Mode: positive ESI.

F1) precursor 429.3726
strong (>30%): 429.3732 [C29H49O2+ precursor]
medium (5-30%): 411.3616 [C29H47O+] 175.1117 [C12H15O+] 159.1166 [C12H15+] 109.1012 [C8H13+] 107.0855 [C8H11+] 95.0855 [C7H11+] 81.0700 [C6H9+] 71.0859 [C5H11+] 69.0702 [C5H9+]
weak (<5%): 393.3520 [C29H45+] 135.1167 133.1011 123.1167 [C9H15+] 121.1011 97.1013 [C7H13+] 83.0857 [C6H11+] 57.0703 [C4H9+]
Call: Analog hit: cholestan-6-oxo-3,5-diol (LMST01010126) | CC(C)CCCC(C)C1CCC2C3CC(=O)C4(O)CC(O)CCC4(C)C3CCC12C | [M+H-H2O]+ | delta +28.0313 | +C2H4. Ion formula C29H49O2+. The link is tentative. RT = 9.3 min

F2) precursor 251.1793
strong (>30%): 251.1793 [C19H23+ precursor] 195.1168 [C15H15+]
medium (5-30%): 223.1486 [C17H19+] 209.1326 [C16H17+] 183.1168 [C14H15+] 157.1008 [C12H13+] 155.0856 [C12H11+]
weak (<5%): 193.0836 181.1006 [C14H13+] 169.1017 [C13H13+]
Call: The ion is C19H23+. RT = 9.4 min

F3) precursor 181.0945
strong (>30%): 181.0947 [C7H14N2NaO2+ precursor]
medium (5-30%): 139.9877 139.0098 116.9718 108.0054 [C3H3NNaO2+] 96.0783 [C4H11NNa+] 85.0515
Call: C7H14N2NaO2+; most likely C7H14N2O2 as [M+Na]+. No structure assigned. RT = 10.8 min.
Chance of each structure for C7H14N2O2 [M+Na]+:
N-(diethylcarbamoyl)acetamide, CCN(CC)C(=O)NC(C)=O: 0.27
something else: 0.73

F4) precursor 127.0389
strong (>30%): 127.0389 [C6H7O3+ precursor] 99.0440 [C5H7O2+]
medium (5-30%): 118.9673 116.9718 81.0336 [C5H5O+] 71.0494 [C4H7O+] 57.9353 55.0183 [C3H3O+] 53.0391 [C4H5+]
weak (<5%): 117.9596 109.0284 [C6H5O2+] 85.0286 [C4H5O2+] 84.9922 [C3HO3+] 83.0492 [C5H7O+] 83.0128 [C4H3O2+] 69.0337 [C4H5O+] 59.9307 57.0340 [C3H5O+]
Call: The ion is C6H7O3+. RT = 11.9 min

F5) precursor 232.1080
strong (>30%): 232.1069 [C12H14N3O2+ precursor] 110.0713 [C5H8N3+]
medium (5-30%): 150.0659 [C7H8N3O+] 148.0870 [C8H10N3+] 83.0604 [C4H7N2+]
weak (<5%): 186.8569 158.0350 144.8427 135.0439 130.8459 69.0451
Call: The ion is C12H14N3O2+. RT = 10.1 min

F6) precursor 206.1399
strong (>30%): 165.1134 [C8H13N4+] 148.0868 [C8H10N3+] 124.0869 [C6H10N3+] 107.0603 [C6H7N2+] 83.0605 [C4H7N2+]
medium (5-30%): 206.1398 [C10H16N5+ precursor] 189.1129 [C10H13N4+] 58.0655 [C3H8N+]
weak (<5%): 123.0440 66.0341 59.0608
Call: The ion is C10H16N5+. RT = 11.8 min

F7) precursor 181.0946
strong (>30%): 181.0946 [C7H14N2NaO2+ precursor]
medium (5-30%): 116.9719 108.0059 [C3H3NNaO2+] 96.0784 [C4H11NNa+]
Call: C7H14N2NaO2+; most likely C7H14N2O2 as [M+Na]+. No structure assigned. RT = 11.2 min.
Chance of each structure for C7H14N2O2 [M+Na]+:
N-(diethylcarbamoyl)acetamide, CCN(CC)C(=O)NC(C)=O: 0.28
something else: 0.72

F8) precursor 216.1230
strong (>30%): 216.1230 [C10H18NO4+ precursor] 198.1122 [C10H16NO3+] 126.0913 [C7H12NO+]
medium (5-30%): 157.0259 71.0493 [C4H7O+] 70.0654 [C4H8N+]
weak (<5%): 180.1028 [C10H14NO2+] 176.9385 174.9684 151.9376 125.8859 125.0174 117.0545 [C5H9O3+] 102.9703 84.9600 84.0809 [C5H10N+] 81.0337 [C5H5O+] 54.9824
Call: The ion is C10H18NO4+. RT = 12.1 min

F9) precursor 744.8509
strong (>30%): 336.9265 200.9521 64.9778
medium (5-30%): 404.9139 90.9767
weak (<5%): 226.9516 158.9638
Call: Unassigned. RT = 11.9 min

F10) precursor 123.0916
strong (>30%): 123.0916 [C7H11N2+ precursor]
weak (<5%): 90.9476 82.0652 [C5H8N+] 72.9374
Call: The ion is C7H11N2+. RT = 11.8 min

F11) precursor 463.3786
strong (>30%): 463.3842 445.3679 [C29H49O3+] 139.0754 [C8H11O2+] 127.0753 [C7H11O2+] 71.0857 [C5H11+] 57.0704 [C4H9+]
medium (5-30%): 417.3730 [C28H49O2+] 347.3321 319.2980 177.0909 [C11H13O2+] 167.0698 [C9H11O3+] 125.0596 [C7H9O2+] 123.0801 [C8H11O+] 95.0853 [C7H11+] 85.1014 [C6H13+] 83.0858 [C6H11+] 81.0703 [C6H9+] 69.0702 [C5H9+]
Call: The ion is C29H51O4+. RT = 9.2 min

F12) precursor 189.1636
strong (>30%): 189.1636 [C14H21+ precursor]
medium (5-30%): 147.1167 133.1010 119.0853 [C9H11+] 107.0859 [C8H11+] 95.0854 [C7H11+]
weak (<5%): 169.0458 167.8243 161.1333 [C12H17+] 113.9452 109.1013 [C8H13+] 105.0699 [C8H9+] 83.0855 [C6H11+] 81.0700 [C6H9+] 69.0702 [C5H9+] 55.0547 [C4H7+]
Call: The ion is C14H21+. RT = 9.8 min

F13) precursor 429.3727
strong (>30%): 165.0910 [C10H13O2+]
medium (5-30%): 429.3728 [C29H49O2+ precursor] 205.1215 [C13H17O2+] 191.1074 [C12H15O2+] 177.0907 [C11H13O2+] 163.1115 [C11H15O+] 149.0968 [C10H13O+] 95.0855 [C7H11+] 71.0858 [C5H11+] 57.0704 [C4H9+]
weak (<5%): 274.0492 264.7327 113.9649 97.1012 [C7H13+] 83.0855 79.0555 78.1014
Call: The ion is C29H49O2+. Class: Prenol lipids. RT = 9.7 min.
Chance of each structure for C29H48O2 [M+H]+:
Cc1c(C)c2c(c(C)c1O)CCC(C)(C=CCC(C)CCCC(C)CCCC(C)C)O2: 0.26
something else: 0.74

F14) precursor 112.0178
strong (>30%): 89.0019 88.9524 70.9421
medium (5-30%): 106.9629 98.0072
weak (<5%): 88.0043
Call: No confident match or formula. RT = 12.0 min

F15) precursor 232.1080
strong (>30%): 232.1069 [C12H14N3O2+ precursor] 150.0662 [C7H8N3O+] 110.0713 [C5H8N3+]
medium (5-30%): 148.0867 [C8H10N3+] 83.0605 [C4H7N2+]
weak (<5%): 135.0437 107.0606 [C6H7N2+] 88.8958 84.9610 53.9562
Call: The ion is C12H14N3O2+. RT = 9.7 min

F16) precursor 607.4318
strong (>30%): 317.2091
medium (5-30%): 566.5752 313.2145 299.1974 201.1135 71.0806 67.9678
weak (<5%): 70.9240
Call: No confident match or formula. RT = 9.3 min

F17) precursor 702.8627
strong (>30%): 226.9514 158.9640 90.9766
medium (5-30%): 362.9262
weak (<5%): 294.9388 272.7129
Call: Unassigned. RT = 11.9 min

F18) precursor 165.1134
strong (>30%): 165.1135 [C8H13N4+ precursor] 148.0868 [C8H10N3+] 124.0869 [C6H10N3+] 107.0603 [C6H7N2+]
medium (5-30%): 83.0605 [C4H7N2+] 66.0341 [C4H4N+]
weak (<5%): 59.0608 [C2H7N2+]
Call: The ion is C8H13N4+. RT = 11.8 min

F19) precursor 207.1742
strong (>30%): 207.1741 [C14H23O+ precursor] 189.1637 [C14H21+] 135.1167 133.1011 107.0855 [C8H11+]
medium (5-30%): 163.1481 [C12H19+] 151.1115 [C10H15O+] 149.1327 [C11H17+] 147.1167 137.0960 [C9H13O+] 123.1168 [C9H15+] 121.1011 119.0857 [C9H11+] 109.1010 [C8H13+] 105.0698 [C8H9+] 95.0856 [C7H11+] 93.0698 [C7H9+] 81.0700 [C6H9+]
Call: The ion is C14H23O+. RT = 9.7 min

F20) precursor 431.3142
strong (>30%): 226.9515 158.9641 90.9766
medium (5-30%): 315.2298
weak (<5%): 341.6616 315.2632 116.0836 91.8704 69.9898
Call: No annotation. RT = 9.2 min

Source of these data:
Source given for the study: environmental samples
Instrument: Q Exactive
Study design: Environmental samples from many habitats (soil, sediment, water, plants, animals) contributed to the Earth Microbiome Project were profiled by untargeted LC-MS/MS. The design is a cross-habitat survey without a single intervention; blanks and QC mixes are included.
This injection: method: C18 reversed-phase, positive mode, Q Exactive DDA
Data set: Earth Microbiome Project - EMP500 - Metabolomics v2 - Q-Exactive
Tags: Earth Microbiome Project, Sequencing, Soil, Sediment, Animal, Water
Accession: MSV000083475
